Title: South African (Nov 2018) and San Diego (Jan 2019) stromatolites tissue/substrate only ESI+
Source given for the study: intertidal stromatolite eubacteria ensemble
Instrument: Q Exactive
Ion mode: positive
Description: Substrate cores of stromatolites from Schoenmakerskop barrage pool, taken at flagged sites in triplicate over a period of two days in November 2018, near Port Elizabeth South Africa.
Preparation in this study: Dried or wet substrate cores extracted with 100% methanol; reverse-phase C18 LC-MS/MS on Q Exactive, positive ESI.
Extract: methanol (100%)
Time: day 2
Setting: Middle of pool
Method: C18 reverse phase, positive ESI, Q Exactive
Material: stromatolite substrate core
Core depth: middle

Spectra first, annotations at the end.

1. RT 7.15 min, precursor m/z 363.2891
363.2892:100 <precursor>
179.1428:83 <C12H19O+ (loss of C11H20O2)>
123.0803:19 <C8H11O+>
307.2263:8 <C19H31O3+ (loss of C4H8)>
331.2619:7 <C22H35O2+ (loss of CH4O)>
81.0699:6 <C6H9+>
95.0854:5 <C7H11+>
109.0645:4 <C7H9O+>
90.9766:4
109.1011:3
119.0855:3
107.0854:2
193.1582:2
158.9641:2
121.1011:2
147.1166:2
105.0698:2
137.0960:2
123.1168:2
93.0694:2
135.1169:2
149.1328:2
159.1168:1
145.1012:1
83.0857:1
281.0539:1
99.0802:1
2. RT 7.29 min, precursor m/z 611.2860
567.2963:100 <C34H39N4O4+ (loss of CO2)>
611.2860:62 <precursor>
535.2701:19 <C33H35N4O3+ (loss of C2H4O3)>
503.2470:18 <C34H33NO3+•>
593.2729:11
465.2278:10 <C29H29N4O2+ (loss of C6H10O4)>
451.2146:5
598.7521:4
421.2379:4
466.9660:4
294.0559:4
98.0033:3
106.9202:3
80.9753:3
3. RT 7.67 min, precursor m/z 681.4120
681.4122:100 <precursor>
603.3812:14
527.3137:10
109.1010:5 <C8H13+>
663.4034:5 <C42H56NaO5+ (loss of H2O)>
449.2818:4 <C31H38NaO+>
621.3890:3 <C40H54NaO4+ (loss of C2H4O2)>
467.2895:3
509.3030:2
589.3464:2
157.1010:1 <C12H13+>
435.2502:1 <C26H36NaO4+>
121.1013:1
107.0855:1 <C8H11+>
119.0857:1 <C9H11+>
561.2501:1
209.1330:1 <C16H17+>
207.1169:1 <C16H15+>
177.0898:1
221.1333:1 <C17H17+>
133.1012:1 <C10H13+>
537.8798:1
185.1326:1 <C14H17+>
451.2579:1
135.1175:1 <C10H15+>
131.0851:1 <C10H11+>
529.3254:1
145.1018:1 <C11H13+>
81.0701:1 <C6H9+>
639.2818:1
105.0699:1 <C8H9+>
169.1010:1 <C13H13+>
95.0853:1 <C7H11+>
596.9532:1
193.1013:1 <C15H13+>
159.1180:1
4. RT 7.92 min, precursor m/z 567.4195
119.0856:100 <C9H11+>
145.1012:83 <C11H13+>
133.1012:65 <C10H13+>
121.1011:60
107.0855:57 <C8H11+>
93.0698:57 <C7H9+>
159.1169:52 <C12H15+>
157.1012:46 <C12H13+>
105.0699:37 <C8H9+>
95.0855:35 <C7H11+>
131.0855:35 <C10H11+>
171.1166:32 <C13H15+>
135.1168:31 <C10H15+>
81.0700:28
209.1319:28 <C16H17+>
175.1479:26 <C13H19+>
147.1167:26 <C11H15+>
183.1171:24 <C14H15+>
143.0858:24 <C11H11+>
173.1324:23 <C13H17+>
197.1328:22 <C15H17+>
169.1010:22 <C13H13+>
109.1013:21 <C8H13+>
211.1481:21 <C16H19+>
185.1321:20 <C14H17+>
79.0542:18
91.0543:16
195.1167:16 <C15H15+>
201.1641:16 <C15H21+>
199.1484:15 <C15H19+>
187.1474:15 <C14H19+>
205.1590:13
161.1326:12 <C12H17+>
223.1490:11 <C17H19+>
117.0698:11
221.1329:10 <C17H17+>
5. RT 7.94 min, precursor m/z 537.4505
537.4486:100 <precursor>
493.4228:10 <C29H58NaO4+ (loss of C2H4O)>
509.2772:1
437.2605:1
449.2203:1
493.3519:1
282.2763:1
6. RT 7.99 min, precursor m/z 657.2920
625.2654:100 <C35H37N4O7+ (loss of CH4O)>
613.3021:54 <C35H41N4O6+ (loss of CO2)>
537.2494:47
597.2708:46 <C34H37N4O6+ (loss of C2H4O2)>
510.2625:25
581.2733:22
553.2856:18
508.2470:17 <C33H34NO4+ (loss of C3H7N3O4)>
511.2767:17
538.2563:14
495.2391:12 <C30H31N4O3+ (loss of C6H10O5)>
494.2641:10 <C28H36N3O5+ (loss of C8H5NO3)>
583.2526:10
521.2523:9 <C31H37O7+ (loss of C5H4N4O)>
523.2339:8
479.2455:8
657.2892:8 <precursor>
598.2813:7
565.2448:7 <C33H33N4O5+ (loss of C3H8O3)>
423.2181:7 <C27H27N4O+>
570.2844:7 <C35H40NO6+ (loss of CHN3O2)>
496.2462:7
509.2617:6
461.2336:6
478.2350:5
465.2267:5
525.2893:5
493.2671:4
522.2643:4
526.2792:4
157.1647:3
511.3421:3
85.9991:3
105.9546:3
163.9222:3
7. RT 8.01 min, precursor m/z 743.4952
120.0807:100 <C8H10N+>
86.0964:83 <C5H12N+>
319.2014:65 <C18H27N2O3+>
188.1433:59 <C13H18N+>
715.4998:49 <C40H67N4O7+ (loss of CO)>
154.1592:39 <C10H20N+>
369.3120:22 <C21H41N2O3+>
415.2596:21 <C24H35N2O4+>
387.2651:19 <C23H35N2O3+>
234.1466:14
256.2284:13
465.3703:11 <C27H49N2O4+>
234.1136:10
602.4148:10 <C34H56N3O6+ (loss of C7H11NO2)>
172.1333:10 <C9H18NO2+>
437.3717:9
296.2238:8
91.8643:8
96.8815:7
130.0659:6 <C9H8N+>
8. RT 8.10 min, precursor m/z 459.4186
415.3927:100 <C29H51O+ (loss of C2H4O)>
81.0701:11 <C6H9+>
95.0854:11 <C7H11+>
441.4102:9 <C31H53O+ (loss of H2O)>
93.0699:7 <C7H9+>
109.1011:5 <C8H13+>
83.0857:4 <C6H11+>
97.1012:4
136.9347:4
107.0855:4
250.0638:4
304.2316:3
121.1012:3

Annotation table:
1 (363.2891): Composition C23H39O3+; not identified further.
2 (611.2860): Likely formula C35H38N4O6 ([M+H]+, ion C35H39N4O6+).
Chance of each structure for C35H38N4O6 [M+H]+: 19% CCC1c2cc3[nH]c4c(c3C)C(=O)C(C(=O)O)c4c3nc(cc4[nH]c(cc(n2)C1C)c(C(C)=O)c4C)C(C)C3CCC(=O)OC; 4% CCC1c2cc3[nH]c4c(c3C)C(=O)C(C(=O)OC)c4c3nc(cc4[nH]c(cc(n2)C1C)c(C(C)=O)c4C)C(C)C3CCC(=O)O; 77% something else
3 (681.4120): Likely formula C42H58O6 ([M+Na]+, ion C42H58NaO6+).
Chance of each structure for C42H58O6 [M+Na]+: 30% Fucoxanthin, CC(=O)OC1CC(C)(C)C(=C=CC(C)=CC=CC(C)=CC=CC=C(C)C=CC=C(C)C(=O)CC23OC2(C)CC(O)CC3(C)C)C(C)(O)C1; 70% something else
4 (567.4195): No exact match. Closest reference: Antheraxanthin, CC(C=CC=C(C)C=CC1=C(C)CC(O)CC1(C)C)=CC=CC=C(C)C=CC=C(C)C=CC12OC1(C)CC(O)CC2(C)C ([M+H]+ 585.4302), shifted by -18.0106 (-H2O). (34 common, 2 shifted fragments) Ion formula C40H55O2+. Reads as water lost: an anhydro form, or an in-source dehydration ion of the same compound. The scaffold is a hypothesis.
5 (537.4505): Likely formula C31H62O5 ([M+Na]+, ion C31H62NaO5+). This ion alone may not settle the call.
6 (657.2920): Likely formula C36H40N4O8 ([M+H]+, ion C36H41N4O8+).
7 (743.4952): Likely formula C41H66N4O8 ([M+H]+, ion C41H67N4O8+). Likely class: Peptidomimetics.
8 (459.4186): Best ion formula, uncertain: C31H55O2+.
